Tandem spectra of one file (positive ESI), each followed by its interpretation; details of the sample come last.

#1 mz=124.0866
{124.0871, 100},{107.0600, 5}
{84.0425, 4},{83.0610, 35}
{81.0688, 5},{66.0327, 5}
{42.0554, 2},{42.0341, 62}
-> Composition C6H10N3+; not identified further.
Peak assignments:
124.0871 = precursor
107.0600 = C6H7N2+ loss of NH3
83.0610 = C4H7N2+ loss of C2H3N
66.0327 = C4H4N+ loss of C2H6N2
42.0341 = C2H4N+ loss of C4H6N2

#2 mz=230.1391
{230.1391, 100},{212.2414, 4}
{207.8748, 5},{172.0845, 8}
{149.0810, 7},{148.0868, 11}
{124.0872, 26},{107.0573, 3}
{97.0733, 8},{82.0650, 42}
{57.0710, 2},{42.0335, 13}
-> Composition C12H16N5+; not identified further.
Peak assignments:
230.1391 = precursor
149.0810 = C7H9N4+ loss of C5H7N
148.0868 = C8H10N3+ loss of C4H6N2
124.0872 = C6H10N3+
82.0650 = C5H8N+
42.0335 = C2H4N+

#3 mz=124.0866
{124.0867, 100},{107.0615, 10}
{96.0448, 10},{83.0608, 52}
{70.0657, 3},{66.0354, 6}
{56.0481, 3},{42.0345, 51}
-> Composition C6H10N3+; not identified further.
Peak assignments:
124.0867 = precursor
83.0608 = C4H7N2+ loss of C2H3N
70.0657 = C4H8N+ loss of C2H2N2
42.0345 = C2H4N+ loss of C4H6N2

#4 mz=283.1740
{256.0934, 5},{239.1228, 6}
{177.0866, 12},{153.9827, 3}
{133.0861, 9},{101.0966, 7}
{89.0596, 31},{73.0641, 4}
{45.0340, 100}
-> Hexaethylene glycol, OCCOCCOCCOCCOCCOCCO; C12H26O7, [M+H]+. No standard was run.
Structure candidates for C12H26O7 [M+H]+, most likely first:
Hexaethylene glycol, OCCOCCOCCOCCOCCOCCO 94%
something else 6%
Peak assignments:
133.0861 = C6H13O3+
101.0966 = C6H13O+
89.0596 = C4H9O2+
45.0340 = C2H5O+

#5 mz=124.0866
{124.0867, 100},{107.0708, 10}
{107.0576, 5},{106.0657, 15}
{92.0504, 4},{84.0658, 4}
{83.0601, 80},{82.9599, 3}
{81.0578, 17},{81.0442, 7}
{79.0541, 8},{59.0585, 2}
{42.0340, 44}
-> Composition C6H10N3+; not identified further.
Peak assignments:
124.0867 = precursor
83.0601 = C4H7N2+ loss of C2H3N
81.0442 = C4H5N2+ loss of C2H5N
42.0340 = C2H4N+ loss of C4H6N2

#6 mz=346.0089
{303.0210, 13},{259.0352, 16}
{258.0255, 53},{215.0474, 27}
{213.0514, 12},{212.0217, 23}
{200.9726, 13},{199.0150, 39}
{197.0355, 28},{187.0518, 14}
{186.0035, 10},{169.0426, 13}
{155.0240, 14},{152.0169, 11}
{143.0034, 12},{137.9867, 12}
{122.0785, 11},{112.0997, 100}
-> No annotation.

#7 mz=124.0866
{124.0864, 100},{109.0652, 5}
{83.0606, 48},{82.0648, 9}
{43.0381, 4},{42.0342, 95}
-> Composition C6H10N3+; not identified further.
Peak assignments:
124.0864 = precursor
83.0606 = C4H7N2+ loss of C2H3N
82.0648 = C5H8N+ loss of CH2N2
42.0342 = C2H4N+ loss of C4H6N2

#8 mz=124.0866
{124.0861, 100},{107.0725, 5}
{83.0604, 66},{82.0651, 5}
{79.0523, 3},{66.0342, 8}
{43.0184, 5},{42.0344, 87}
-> Composition C6H10N3+; not identified further.
Peak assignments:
124.0861 = precursor
83.0604 = C4H7N2+ loss of C2H3N
82.0651 = C5H8N+ loss of CH2N2
66.0342 = C4H4N+ loss of C2H6N2
42.0344 = C2H4N+ loss of C4H6N2

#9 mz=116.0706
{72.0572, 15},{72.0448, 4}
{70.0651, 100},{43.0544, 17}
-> C5H10NO2+; most likely C5H9NO2 as [M+H]+. No structure assigned. Likely class: Carboxylic acids and derivatives.
Structure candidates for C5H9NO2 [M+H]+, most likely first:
Proline, O=C(O)C1CCCN1 39%
something else 61%
Peak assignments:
72.0448 = C3H6NO+ loss of C2H4O
70.0651 = C4H8N+ loss of CH2O2
43.0544 = C3H7+ loss of C2H3NO2

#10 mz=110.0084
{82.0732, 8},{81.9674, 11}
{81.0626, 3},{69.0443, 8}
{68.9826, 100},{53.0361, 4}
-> Unknown.

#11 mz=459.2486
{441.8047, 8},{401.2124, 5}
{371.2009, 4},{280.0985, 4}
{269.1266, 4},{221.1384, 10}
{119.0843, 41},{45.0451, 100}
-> Unknown.

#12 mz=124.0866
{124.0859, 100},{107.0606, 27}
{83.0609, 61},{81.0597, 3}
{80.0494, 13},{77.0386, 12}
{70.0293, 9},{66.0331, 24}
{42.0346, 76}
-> Composition C6H10N3+; not identified further.
Peak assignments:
124.0859 = precursor
107.0606 = C6H7N2+ loss of NH3
83.0609 = C4H7N2+ loss of C2H3N
80.0494 = C5H6N+ loss of CH4N2
66.0331 = C4H4N+ loss of C2H6N2
42.0346 = C2H4N+ loss of C4H6N2

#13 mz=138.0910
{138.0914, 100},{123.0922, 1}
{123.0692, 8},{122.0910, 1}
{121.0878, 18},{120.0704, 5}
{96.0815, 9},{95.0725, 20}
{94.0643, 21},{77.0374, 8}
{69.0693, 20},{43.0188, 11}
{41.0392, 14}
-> Composition C8H12NO+; not identified further.
Structure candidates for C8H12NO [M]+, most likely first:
1-hydroxy-2,3,4-trimethylpyridin-1-ium, Cc1cc[n+](O)c(C)c1C 9%
2,3,5,6-tetramethyl-1,4-oxazin-1-ium, Cc1nc(C)c(C)[o+]c1C 5%
1-hydroxy-2,4,6-trimethylpyridin-1-ium, Cc1cc(C)[n+](O)c(C)c1 4%
something else 82%
Peak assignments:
138.0914 = precursor
121.0878 = C8H11N+•
96.0815 = C6H10N+ loss of C2H2O
94.0643 = C6H8N+ loss of C2H4O
77.0374 = C6H5+ loss of C2H7NO
69.0693 = C5H9+ loss of C3H3NO
43.0188 = C2H3O+ loss of C6H9N
41.0392 = C3H5+ loss of C5H7NO

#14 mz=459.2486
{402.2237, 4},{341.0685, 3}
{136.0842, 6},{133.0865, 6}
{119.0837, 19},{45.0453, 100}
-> Not annotated.

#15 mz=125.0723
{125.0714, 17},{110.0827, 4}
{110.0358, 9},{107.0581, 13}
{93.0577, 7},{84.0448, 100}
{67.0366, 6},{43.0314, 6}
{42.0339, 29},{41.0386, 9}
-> Composition C6H9N2O+; not identified further.
Peak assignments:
125.0714 = precursor
84.0448 = C4H6NO+ loss of C2H3N
42.0339 = C2H4N+ loss of C4H5NO
41.0386 = C3H5+ loss of C3H4N2O

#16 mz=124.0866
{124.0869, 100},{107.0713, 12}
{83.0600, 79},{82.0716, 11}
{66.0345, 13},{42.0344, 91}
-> Composition C6H10N3+; not identified further.
Peak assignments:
124.0869 = precursor
83.0600 = C4H7N2+ loss of C2H3N
66.0345 = C4H4N+ loss of C2H6N2
42.0344 = C2H4N+ loss of C4H6N2

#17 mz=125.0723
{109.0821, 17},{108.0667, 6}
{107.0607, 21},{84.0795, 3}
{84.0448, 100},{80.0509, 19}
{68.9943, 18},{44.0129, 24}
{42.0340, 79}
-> Composition C6H9N2O+; not identified further.
Peak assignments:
107.0607 = C6H7N2+ loss of H2O
84.0448 = C4H6NO+ loss of C2H3N
44.0129 = CH2NO+ loss of C5H7N
42.0340 = C2H4N+ loss of C4H5NO

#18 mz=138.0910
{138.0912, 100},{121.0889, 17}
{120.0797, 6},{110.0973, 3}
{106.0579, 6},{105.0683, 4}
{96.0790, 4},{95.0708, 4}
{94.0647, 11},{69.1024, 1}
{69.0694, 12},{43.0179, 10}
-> Composition C8H12NO+; not identified further.
Structure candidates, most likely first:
1-hydroxy-2,3,4-trimethylpyridin-1-ium, Cc1cc[n+](O)c(C)c1C as [M]+ 30%
1-hydroxy-2,4,6-trimethylpyridin-1-ium, Cc1cc(C)[n+](O)c(C)c1 as [M]+ 6%
1-(4-methyl-1,4-dihydropyridin-2-yl)ethanone, CC(=O)C1=CC(C)C=CN1 as [M+H]+ 3%
something else 61%
Peak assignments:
138.0912 = precursor
121.0889 = C8H11N+•
120.0797 = C8H10N+ loss of H2O
110.0973 = C7H12N+ loss of CO
94.0647 = C6H8N+ loss of C2H4O
69.0694 = C5H9+ loss of C3H3NO
43.0179 = C2H3O+ loss of C6H9N

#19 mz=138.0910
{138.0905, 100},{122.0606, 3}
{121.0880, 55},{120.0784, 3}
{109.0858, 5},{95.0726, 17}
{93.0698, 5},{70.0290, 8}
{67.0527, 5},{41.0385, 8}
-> C8H12NO+; most likely C8H11NO as [M+H]+. No structure assigned.
Structure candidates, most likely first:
2,4,6-Trimethylpyridine 1-oxide, Cc1cc(C)[n+]([O-])c(C)c1 as [M+H]+ 25%
1-hydroxy-2,4,5-trimethylpyridin-1-ium, Cc1cc(C)[n+](O)cc1C as [M]+ 13%
1-hydroxy-2,3,6-trimethylpyridin-1-ium, Cc1ccc(C)[n+](O)c1C as [M]+ 9%
1-hydroxy-2,3,4-trimethylpyridin-1-ium, Cc1cc[n+](O)c(C)c1C as [M]+ 7%
2,3,5-trimethyl-1-oxidopyridin-1-ium, Cc1cc(C)c(C)[n+]([O-])c1 as [M+H]+ 4%
something else 42%
Peak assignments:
138.0905 = precursor
122.0606 = C7H8NO+ loss of CH4
121.0880 = C8H11N+•
93.0698 = C7H9+ loss of CH3NO
70.0290 = C3H4NO+ loss of C5H8
41.0385 = C3H5+ loss of C5H7NO

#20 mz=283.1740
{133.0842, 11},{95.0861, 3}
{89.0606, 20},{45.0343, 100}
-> Hexaethylene glycol, OCCOCCOCCOCCOCCOCCO; C12H26O7, [M+H]+. No standard was run.
Structure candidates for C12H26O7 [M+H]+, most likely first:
Hexaethylene glycol, OCCOCCOCCOCCOCCOCCO 96%
something else 4%
Peak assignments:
89.0606 = C4H9O2+
45.0343 = C2H5O+

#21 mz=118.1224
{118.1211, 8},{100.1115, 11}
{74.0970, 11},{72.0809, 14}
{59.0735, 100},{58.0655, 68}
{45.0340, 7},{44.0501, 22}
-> Composition C6H16NO+; not identified further.
Peak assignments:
118.1211 = precursor
100.1115 = C6H14N+ loss of H2O
74.0970 = C4H12N+ loss of C2H4O
72.0809 = C4H10N+ loss of C2H6O
58.0655 = C3H8N+ loss of C3H8O
45.0340 = C2H5O+ loss of C4H11N
44.0501 = C2H6N+ loss of C4H10O

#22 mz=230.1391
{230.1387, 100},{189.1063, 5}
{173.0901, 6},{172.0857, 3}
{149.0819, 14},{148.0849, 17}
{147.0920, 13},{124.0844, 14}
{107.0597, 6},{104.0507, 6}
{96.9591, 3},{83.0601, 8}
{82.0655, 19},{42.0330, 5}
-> Composition C12H16N5+; not identified further.
Peak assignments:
230.1387 = precursor
172.0857 = C10H10N3+ loss of C2H6N2
149.0819 = C7H9N4+ loss of C5H7N
147.0920 = C9H11N2+ loss of C3H5N3
107.0597 = C6H7N2+
83.0601 = C4H7N2+
82.0655 = C5H8N+
42.0330 = C2H4N+

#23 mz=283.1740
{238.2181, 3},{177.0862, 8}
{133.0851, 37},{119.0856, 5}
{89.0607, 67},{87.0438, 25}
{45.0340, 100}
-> Hexaethylene glycol, OCCOCCOCCOCCOCCOCCO; C12H26O7, [M+H]+. No standard was run.
Structure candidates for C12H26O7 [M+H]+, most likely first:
Hexaethylene glycol, OCCOCCOCCOCCOCCOCCO 95%
something else 5%
Peak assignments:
133.0851 = C6H13O3+
119.0856 = C9H11+
87.0438 = C4H7O2+
45.0340 = C2H5O+

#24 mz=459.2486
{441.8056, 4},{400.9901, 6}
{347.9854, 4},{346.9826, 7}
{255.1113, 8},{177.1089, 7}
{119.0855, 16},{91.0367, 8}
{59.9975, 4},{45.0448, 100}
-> Not annotated.

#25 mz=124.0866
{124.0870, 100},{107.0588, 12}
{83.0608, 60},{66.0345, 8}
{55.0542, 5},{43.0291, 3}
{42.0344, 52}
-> Composition C6H10N3+; not identified further.
Peak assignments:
124.0870 = precursor
83.0608 = C4H7N2+ loss of C2H3N
66.0345 = C4H4N+ loss of C2H6N2
55.0542 = C4H7+ loss of C2H3N3
42.0344 = C2H4N+ loss of C4H6N2

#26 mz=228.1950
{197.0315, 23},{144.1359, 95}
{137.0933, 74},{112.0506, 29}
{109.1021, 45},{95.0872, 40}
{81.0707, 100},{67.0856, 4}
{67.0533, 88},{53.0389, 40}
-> Composition C13H26NO2+; not identified further.
Peak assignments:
109.1021 = C8H13+
81.0707 = C6H9+
67.0533 = C5H7+
53.0389 = C4H5+

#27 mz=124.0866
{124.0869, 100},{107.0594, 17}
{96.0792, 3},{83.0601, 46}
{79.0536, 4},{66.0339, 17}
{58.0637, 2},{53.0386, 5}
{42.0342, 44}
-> Composition C6H10N3+; not identified further.
Peak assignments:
124.0869 = precursor
107.0594 = C6H7N2+ loss of NH3
83.0601 = C4H7N2+ loss of C2H3N
66.0339 = C4H4N+ loss of C2H6N2
53.0386 = C4H5+ loss of C2H5N3
42.0342 = C2H4N+ loss of C4H6N2

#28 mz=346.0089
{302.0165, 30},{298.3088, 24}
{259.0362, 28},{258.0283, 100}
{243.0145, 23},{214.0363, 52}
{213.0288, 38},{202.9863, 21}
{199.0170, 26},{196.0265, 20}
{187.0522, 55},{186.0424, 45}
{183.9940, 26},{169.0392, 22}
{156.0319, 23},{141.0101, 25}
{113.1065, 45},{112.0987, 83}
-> No annotation.

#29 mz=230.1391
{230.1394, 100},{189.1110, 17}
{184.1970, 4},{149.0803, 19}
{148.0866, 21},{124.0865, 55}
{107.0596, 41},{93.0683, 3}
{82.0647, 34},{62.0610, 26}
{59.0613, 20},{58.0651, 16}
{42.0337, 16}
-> Composition C12H16N5+; not identified further.
Peak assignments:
230.1394 = precursor
148.0866 = C8H10N3+ loss of C4H6N2
124.0865 = C6H10N3+
107.0596 = C6H7N2+
82.0647 = C5H8N+
59.0613 = C2H7N2+
58.0651 = C3H8N+
42.0337 = C2H4N+

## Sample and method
Organism or sample type: Homo sapiens
Acquired on: 6545 Q-TOF LC/MS
Study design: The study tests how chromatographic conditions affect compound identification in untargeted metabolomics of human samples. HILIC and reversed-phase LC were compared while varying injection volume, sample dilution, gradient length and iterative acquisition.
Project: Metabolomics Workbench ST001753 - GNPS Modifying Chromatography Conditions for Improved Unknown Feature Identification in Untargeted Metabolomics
Keywords: GNPS
MassIVE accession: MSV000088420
